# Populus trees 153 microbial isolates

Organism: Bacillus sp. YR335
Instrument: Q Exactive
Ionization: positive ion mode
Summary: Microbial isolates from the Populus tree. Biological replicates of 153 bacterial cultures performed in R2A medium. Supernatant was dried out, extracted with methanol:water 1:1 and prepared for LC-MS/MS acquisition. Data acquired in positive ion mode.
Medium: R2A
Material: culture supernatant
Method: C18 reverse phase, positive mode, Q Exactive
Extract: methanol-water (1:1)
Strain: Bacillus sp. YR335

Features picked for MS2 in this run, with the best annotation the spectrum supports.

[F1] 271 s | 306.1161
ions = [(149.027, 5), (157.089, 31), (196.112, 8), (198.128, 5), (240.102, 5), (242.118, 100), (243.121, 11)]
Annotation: Best formula C16H19NO3S as [M+H]+; not identified further.
Peak formulas, by exact mass: m/z 149.027 C5H9O3S+; m/z 157.089 C11H11N+•; m/z 196.112 C14H14N+; m/z 198.128 C14H16N+; m/z 240.102 C15H14NO2+ loss of CH6OS; m/z 242.118 C15H16NO2+ loss of CH4OS

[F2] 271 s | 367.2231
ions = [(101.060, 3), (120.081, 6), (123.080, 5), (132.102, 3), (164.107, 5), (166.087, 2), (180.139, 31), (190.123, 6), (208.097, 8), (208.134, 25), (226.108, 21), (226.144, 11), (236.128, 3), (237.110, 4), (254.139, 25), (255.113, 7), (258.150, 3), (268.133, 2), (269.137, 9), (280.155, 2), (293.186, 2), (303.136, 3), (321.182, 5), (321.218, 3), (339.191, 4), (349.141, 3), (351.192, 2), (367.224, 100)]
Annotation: Tentative composition C19H31N2O5+.
Peak formulas, by exact mass: m/z 101.060 C5H9O2+; m/z 123.080 C8H11O+; m/z 132.102 C6H14NO2+; m/z 164.107 C10H14NO+; m/z 166.087 C9H12NO2+; m/z 180.139 C11H18NO+; m/z 190.123 C12H16NO+; m/z 208.097 C11H14NO3+; m/z 208.134 C12H18NO2+; m/z 226.108 C11H16NO4+; m/z 226.144 C12H20NO3+; m/z 236.128 C13H18NO3+; m/z 254.139 C13H20NO4+; m/z 258.150 C16H20NO2+; m/z 268.133 C17H18NO2+ loss of C2H13NO3; m/z 280.155 C15H22NO4+ loss of C4H9NO; m/z 293.186 C16H25N2O3+ loss of C3H6O2; m/z 321.182 C17H25N2O4+ loss of C2H6O; m/z 321.218 C18H29N2O3+ loss of CH2O2; m/z 339.191 C17H27N2O5+ loss of C2H4; m/z 351.192 C18H27N2O5+ loss of CH4; m/z 367.224 precursor

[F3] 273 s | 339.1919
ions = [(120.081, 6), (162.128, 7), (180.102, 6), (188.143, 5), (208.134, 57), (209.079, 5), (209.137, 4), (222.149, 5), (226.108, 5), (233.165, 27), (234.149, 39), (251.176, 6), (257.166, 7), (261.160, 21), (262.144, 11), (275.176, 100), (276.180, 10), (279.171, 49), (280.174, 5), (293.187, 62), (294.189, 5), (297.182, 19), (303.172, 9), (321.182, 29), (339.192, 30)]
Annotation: Ion formula C17H27N2O5+; adduct and structure open. Class: Carboxylic acids and derivatives.
Peak formulas, by exact mass: m/z 162.128 C11H16N+; m/z 180.102 C10H14NO2+; m/z 188.143 C13H18N+; m/z 208.134 C12H18NO2+; m/z 222.149 C13H20NO2+; m/z 226.108 C11H16NO4+; m/z 233.165 C14H21N2O+; m/z 234.149 C14H20NO2+; m/z 251.176 C14H23N2O2+ loss of C3H4O3; m/z 257.166 C16H21N2O+ loss of CH6O4; m/z 261.160 C15H21N2O2+ loss of C2H6O3; m/z 262.144 C15H20NO3+ loss of C2H7NO2; m/z 275.176 C16H23N2O2+ loss of CH2O2 + H2O; m/z 279.171 C15H23N2O3+ loss of C2H4O2; m/z 293.187 C16H25N2O3+ loss of CH2O2; m/z 297.182 C15H25N2O4+ loss of C2H2O; m/z 303.172 C17H23N2O3+ loss of 2 H2O; m/z 321.182 C17H25N2O4+ loss of H2O; m/z 339.192 precursor

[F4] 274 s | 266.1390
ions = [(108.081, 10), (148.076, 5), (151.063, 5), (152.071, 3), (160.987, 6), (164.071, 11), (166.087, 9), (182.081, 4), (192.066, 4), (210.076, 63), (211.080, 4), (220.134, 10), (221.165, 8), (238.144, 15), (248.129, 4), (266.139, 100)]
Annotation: Ion formula C14H20NO4+; adduct and structure open.
Peak formulas, by exact mass: m/z 108.081 C7H10N+; m/z 148.076 C9H10NO+; m/z 152.071 C8H10NO2+; m/z 164.071 C9H10NO2+; m/z 166.087 C9H12NO2+; m/z 182.081 C9H12NO3+ loss of C5H8O; m/z 192.066 C10H10NO3+ loss of C4H10O; m/z 210.076 C10H12NO4+ loss of C4H8; m/z 220.134 C13H18NO2+ loss of CH2O2; m/z 238.144 C13H20NO3+ loss of CO; m/z 248.129 C14H18NO3+ loss of H2O; m/z 266.139 precursor

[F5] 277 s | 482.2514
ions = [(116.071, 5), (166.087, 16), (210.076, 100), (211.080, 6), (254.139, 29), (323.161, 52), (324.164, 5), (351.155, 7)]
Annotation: No confident match or formula.

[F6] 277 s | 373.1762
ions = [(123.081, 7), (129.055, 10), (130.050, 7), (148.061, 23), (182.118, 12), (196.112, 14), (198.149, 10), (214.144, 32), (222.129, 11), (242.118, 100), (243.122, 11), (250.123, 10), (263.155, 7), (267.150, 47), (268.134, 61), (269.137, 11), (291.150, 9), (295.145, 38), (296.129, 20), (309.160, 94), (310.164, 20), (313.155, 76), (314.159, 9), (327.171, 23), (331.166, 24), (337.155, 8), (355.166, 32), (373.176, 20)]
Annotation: Ion formula C20H25N2O5+; adduct and structure open. Class: Carboxylic acids and derivatives. Possibly formed in the source.
Peak formulas, by exact mass: m/z 123.081 C8H11O+; m/z 129.055 C6H9O3+; m/z 130.050 C5H8NO3+; m/z 148.061 C5H10NO4+; m/z 182.118 C10H16NO2+; m/z 196.112 C14H14N+; m/z 198.149 C11H20NO2+; m/z 214.144 C11H20NO3+; m/z 222.129 C16H16N+; m/z 242.118 C15H16NO2+; m/z 250.123 C17H16NO+; m/z 263.155 C18H19N2+; m/z 267.150 C17H19N2O+; m/z 268.134 C17H18NO2+; m/z 291.150 C19H19N2O+ loss of CH6O4; m/z 295.145 C18H19N2O2+ loss of C2H6O3; m/z 296.129 C18H18NO3+ loss of C2H7NO2; m/z 309.160 C19H21N2O2+ loss of CH2O2 + H2O; m/z 313.155 C18H21N2O3+ loss of C2H4O2; m/z 327.171 C19H23N2O3+ loss of CH2O2; m/z 331.166 C18H23N2O4+ loss of C2H2O; m/z 337.155 C20H21N2O3+ loss of 2 H2O; m/z 355.166 C20H23N2O4+ loss of H2O; m/z 373.176 precursor

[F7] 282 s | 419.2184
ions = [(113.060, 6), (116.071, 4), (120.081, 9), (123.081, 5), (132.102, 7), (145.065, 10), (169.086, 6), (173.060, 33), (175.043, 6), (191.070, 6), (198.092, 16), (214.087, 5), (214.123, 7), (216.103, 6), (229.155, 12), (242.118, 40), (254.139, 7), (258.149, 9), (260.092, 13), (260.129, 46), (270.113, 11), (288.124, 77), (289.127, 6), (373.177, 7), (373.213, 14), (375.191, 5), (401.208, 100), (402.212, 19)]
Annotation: Ion C22H31N2O6+, likely [M+H]+ of C22H30N2O6; structure open.
Peak formulas, by exact mass: m/z 113.060 C6H9O2+; m/z 116.071 C5H10NO2+; m/z 123.081 C8H11O+; m/z 132.102 C6H14NO2+; m/z 145.065 C10H9O+; m/z 169.086 C9H13O3+; m/z 173.060 C11H9O2+; m/z 191.070 C11H11O3+; m/z 198.092 C13H12NO+; m/z 214.087 C13H12NO2+; m/z 214.123 C14H16NO+; m/z 216.103 C13H14NO2+; m/z 229.155 C11H21N2O3+; m/z 242.118 C15H16NO2+; m/z 254.139 C13H20NO4+; m/z 258.149 C16H20NO2+; m/z 260.092 C14H14NO4+; m/z 260.129 C15H18NO3+; m/z 270.113 C16H16NO3+; m/z 288.124 C16H18NO4+; m/z 373.177 C20H25N2O5+ loss of C2H6O; m/z 373.213 C21H29N2O4+ loss of CH2O2; m/z 375.191 C20H27N2O5+ loss of C2H4O; m/z 401.208 C22H29N2O5+ loss of H2O

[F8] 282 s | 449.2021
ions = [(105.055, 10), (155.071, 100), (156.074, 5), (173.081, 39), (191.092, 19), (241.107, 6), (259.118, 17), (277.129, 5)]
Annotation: Ion C20H33O11+, likely [M+H]+ of C20H32O11; structure open.
Peak formulas, by exact mass: m/z 105.055 C4H9O3+; m/z 155.071 C8H11O3+; m/z 173.081 C8H13O4+; m/z 191.092 C8H15O5+; m/z 241.107 C12H17O5+; m/z 259.118 C12H19O6+; m/z 277.129 C12H21O7+
Candidates for C20H32O11 [M+H]+, with the chance of each: CC(O)CC(=O)OC(C)CC(=O)OC(C)CC(=O)OC(C)CC(=O)OC(C)CC(=O)O (0.46); none of these (0.54)

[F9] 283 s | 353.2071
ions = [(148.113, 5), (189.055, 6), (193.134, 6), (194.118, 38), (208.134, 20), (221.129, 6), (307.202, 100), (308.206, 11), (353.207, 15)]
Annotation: Ion C18H29N2O5+, likely [M+H]+ of C18H28N2O5; structure open. Class: Carboxylic acids and derivatives.
Peak formulas, by exact mass: m/z 148.113 C10H14N+; m/z 189.055 C11H9O3+; m/z 193.134 C11H17N2O+; m/z 194.118 C11H16NO2+; m/z 208.134 C12H18NO2+; m/z 221.129 C12H17N2O2+; m/z 307.202 C17H27N2O3+ loss of CH2O2; m/z 353.207 precursor

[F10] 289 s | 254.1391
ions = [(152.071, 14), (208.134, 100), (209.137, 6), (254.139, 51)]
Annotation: Ion C13H20NO4+, likely [M+H]+ of C13H19NO4; structure open.
Peak formulas, by exact mass: m/z 152.071 C8H10NO2+; m/z 208.134 C12H18NO2+ loss of CH2O2; m/z 254.139 precursor

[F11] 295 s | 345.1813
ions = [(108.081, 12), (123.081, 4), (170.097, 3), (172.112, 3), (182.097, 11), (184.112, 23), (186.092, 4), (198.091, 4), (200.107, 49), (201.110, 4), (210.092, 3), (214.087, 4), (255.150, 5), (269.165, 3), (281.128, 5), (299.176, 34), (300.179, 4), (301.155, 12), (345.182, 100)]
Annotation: Ion C19H25N2O4+, likely [M+H]+ of C19H24N2O4; structure open. Class: Carboxylic acids and derivatives.
Peak formulas, by exact mass: m/z 108.081 C7H10N+; m/z 123.081 C8H11O+; m/z 170.097 C12H12N+; m/z 172.112 C12H14N+; m/z 182.097 C13H12N+; m/z 184.112 C13H14N+; m/z 186.092 C12H12NO+; m/z 198.091 C13H12NO+; m/z 200.107 C13H14NO+; m/z 210.092 C14H12NO+; m/z 214.087 C13H12NO2+; m/z 255.150 C16H19N2O+ loss of C3H6O3; m/z 269.165 C17H21N2O+ loss of C2H4O3; m/z 281.128 C17H17N2O2+ loss of C2H8O2; m/z 299.176 C18H23N2O2+ loss of CH2O2; m/z 301.155 C17H21N2O3+ loss of C2H4O; m/z 345.182 precursor

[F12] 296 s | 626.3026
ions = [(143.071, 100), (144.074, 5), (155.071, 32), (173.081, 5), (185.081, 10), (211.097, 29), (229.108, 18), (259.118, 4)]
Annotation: Ion C27H48NO15+, likely [M+NH4]+ of C27H44O15; structure open.
Peak formulas, by exact mass: m/z 143.071 C7H11O3+; m/z 155.071 C8H11O3+; m/z 173.081 C8H13O4+; m/z 185.081 C9H13O4+; m/z 211.097 C11H15O4+; m/z 229.108 C11H17O5+; m/z 259.118 C12H19O6+

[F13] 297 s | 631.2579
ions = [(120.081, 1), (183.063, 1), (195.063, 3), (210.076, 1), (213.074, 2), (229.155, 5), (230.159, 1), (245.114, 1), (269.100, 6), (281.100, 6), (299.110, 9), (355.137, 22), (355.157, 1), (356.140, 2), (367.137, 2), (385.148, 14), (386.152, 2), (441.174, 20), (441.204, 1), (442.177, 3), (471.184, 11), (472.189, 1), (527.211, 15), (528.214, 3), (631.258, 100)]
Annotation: Ion C27H44NaO15+, likely [M+Na]+ of C27H44O15; structure open. Class: Carboxylic acids and derivatives.
Peak formulas, by exact mass: m/z 183.063 C7H12NaO4+; m/z 195.063 C8H12NaO4+; m/z 213.074 C8H14NaO5+; m/z 245.114 C13H18NaO3+; m/z 269.100 C11H18NaO6+; m/z 281.100 C12H18NaO6+; m/z 299.110 C12H20NaO7+; m/z 355.137 C15H24NaO8+; m/z 367.137 C16H24NaO8+; m/z 385.148 C16H26NaO9+; m/z 441.174 C19H30NaO10+; m/z 471.184 C20H32NaO11+; m/z 631.258 precursor
Candidates for C27H44O15 [M+Na]+, with the chance of each: CC(O)CC(=O)OC(C)CC(=O)OC(C)CC(=O)OC(C)CC(=O)OC(C)CC(=O)OC(C)CC(=O)OCC(O)CO (in silico) (0.16); CC(O)CC(=O)OC(C)CC(=O)OC(C)CC(=O)OCC(O)COC(=O)CC(C)OC(=O)CC(C)OC(=O)CC(C)O (0.04); none of these (0.80)

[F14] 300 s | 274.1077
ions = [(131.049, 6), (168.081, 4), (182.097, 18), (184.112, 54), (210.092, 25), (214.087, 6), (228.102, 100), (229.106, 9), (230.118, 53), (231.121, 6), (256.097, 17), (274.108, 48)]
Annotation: Ion C15H16NO4+, likely [M+H]+ of C15H15NO4; structure open. Class: Phenylpropanoic acids.
Peak formulas, by exact mass: m/z 131.049 C9H7O+; m/z 168.081 C12H10N+; m/z 182.097 C13H12N+ loss of C2H4O4; m/z 184.112 C13H14N+ loss of C2H2O4; m/z 210.092 C14H12NO+ loss of CH2O2 + H2O; m/z 214.087 C13H12NO2+ loss of C2H4O2; m/z 228.102 C14H14NO2+ loss of CH2O2; m/z 230.118 C14H16NO2+ loss of CO2; m/z 256.097 C15H14NO3+ loss of H2O; m/z 274.108 precursor
Candidates for C15H15NO4 [M+H]+, with the chance of each: Cc1ccc(C(=O)O)n1C(Cc1ccccc1)C(=O)O (in silico) (0.09); 3,4-dimethyl-4-phenyl-1H-pyridine-2,6-dicarboxylic acid, CC1=C(C(=O)O)NC(C(=O)O)=CC1(C)c1ccccc1 (0.03); CC1=C(C(=O)O)C(c2ccccc2)C(C)C(C(=O)O)=N1 (0.03); none of these (0.85)

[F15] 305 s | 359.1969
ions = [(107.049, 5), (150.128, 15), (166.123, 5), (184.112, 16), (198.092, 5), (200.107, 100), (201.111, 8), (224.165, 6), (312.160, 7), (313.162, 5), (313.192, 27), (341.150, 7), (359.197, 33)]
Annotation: Ion formula C20H27N2O4+; adduct and structure open.
Peak formulas, by exact mass: m/z 107.049 C7H7O+; m/z 150.128 C10H16N+; m/z 166.123 C10H16NO+; m/z 184.112 C13H14N+; m/z 198.092 C13H12NO+; m/z 200.107 C13H14NO+; m/z 224.165 C13H22NO2+; m/z 312.160 C19H22NO3+ loss of CH5NO; m/z 313.192 C19H25N2O2+ loss of CH2O2; m/z 359.197 precursor

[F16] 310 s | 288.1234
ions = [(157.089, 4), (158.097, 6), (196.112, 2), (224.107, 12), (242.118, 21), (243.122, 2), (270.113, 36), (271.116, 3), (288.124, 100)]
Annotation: Ion C16H18NO4+, likely [M+H]+ of C16H17NO4; structure open. Class: Carboxylic acids and derivatives.
Peak formulas, by exact mass: m/z 157.089 C11H11N+•; m/z 158.097 C11H12N+; m/z 196.112 C14H14N+ loss of C2H4O4; m/z 224.107 C15H14NO+ loss of CH2O2 + H2O; m/z 242.118 C15H16NO2+ loss of CH2O2; m/z 270.113 C16H16NO3+ loss of H2O; m/z 288.124 precursor
Candidates for C16H17NO4 [M+H]+, with the chance of each: CN(c1ccc2ccccc2c1)C(CCC(=O)O)C(=O)O (in silico) (0.11); O=C(O)CCC1(C(=O)O)CCn2c(cc3ccccc32)C1 (0.05); none of these (0.84)

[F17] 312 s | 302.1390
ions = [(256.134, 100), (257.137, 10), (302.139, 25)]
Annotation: Ion C17H20NO4+, likely [M+H]+ of C17H19NO4; structure open.
Peak formulas, by exact mass: m/z 256.134 C16H18NO2+ loss of CH2O2; m/z 302.139 precursor
Candidates for C17H19NO4 [M+H]+, with the chance of each: O=C(O)C(Cc1ccccc1)N1C(=O)C2CCCCC2C1=O (0.06); CC1=C(CC(=O)O)C(c2ccccc2)C(CC(=O)O)=C(C)N1 (0.05); none of these (0.89)

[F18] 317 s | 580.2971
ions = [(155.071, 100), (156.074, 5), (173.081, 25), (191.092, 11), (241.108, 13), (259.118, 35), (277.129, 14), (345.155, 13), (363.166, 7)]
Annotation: Ion C26H46NO13+, likely [M+NH4]+ of C26H42O13; structure open. Class: Carboxylic acids and derivatives.
Peak formulas, by exact mass: m/z 155.071 C8H11O3+; m/z 173.081 C8H13O4+; m/z 191.092 C8H15O5+; m/z 241.108 C12H17O5+; m/z 259.118 C12H19O6+; m/z 277.129 C12H21O7+; m/z 345.155 C16H25O8+; m/z 363.166 C16H27O9+
Candidates for C26H42O13 [M+NH4]+, with the chance of each: CCOC(=O)CC(C)OC(=O)CC(C)OC(=O)CC(C)OC(=O)CC(C)OC(=O)CC(C)OC(=O)CC(C)O (in silico) (0.13); none of these (0.87)

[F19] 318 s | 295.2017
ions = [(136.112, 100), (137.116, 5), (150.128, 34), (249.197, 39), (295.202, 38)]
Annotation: Ion formula C16H27N2O3+; adduct and structure open.
Peak formulas, by exact mass: m/z 136.112 C9H14N+; m/z 150.128 C10H16N+; m/z 249.197 C15H25N2O+ loss of CH2O2; m/z 295.202 precursor

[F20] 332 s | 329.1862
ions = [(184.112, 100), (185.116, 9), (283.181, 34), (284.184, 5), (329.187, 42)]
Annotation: Ion formula C19H25N2O3+; adduct and structure open.
Peak formulas, by exact mass: m/z 184.112 C13H14N+; m/z 283.181 C18H23N2O+ loss of CH2O2; m/z 329.187 precursor

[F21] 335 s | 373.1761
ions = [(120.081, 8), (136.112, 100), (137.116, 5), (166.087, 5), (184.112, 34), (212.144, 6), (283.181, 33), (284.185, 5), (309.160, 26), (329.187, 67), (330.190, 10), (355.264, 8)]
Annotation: Ion C20H25N2O5+, likely [M+H]+ of C20H24N2O5; structure open. Class: Carboxylic acids and derivatives.
Peak formulas, by exact mass: m/z 136.112 C9H14N+; m/z 166.087 C9H12NO2+; m/z 184.112 C13H14N+; m/z 212.144 C15H18N+; m/z 283.181 C18H23N2O+ loss of C2H2O4; m/z 309.160 C19H21N2O2+ loss of CH2O2 + H2O; m/z 329.187 C19H25N2O3+ loss of CO2

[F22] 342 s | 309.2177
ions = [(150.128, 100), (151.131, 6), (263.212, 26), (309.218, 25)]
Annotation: Ion formula C17H29N2O3+; adduct and structure open. Class: Carboxylic acids and derivatives.
Peak formulas, by exact mass: m/z 150.128 C10H16N+; m/z 263.212 C16H27N2O+ loss of CH2O2; m/z 309.218 precursor
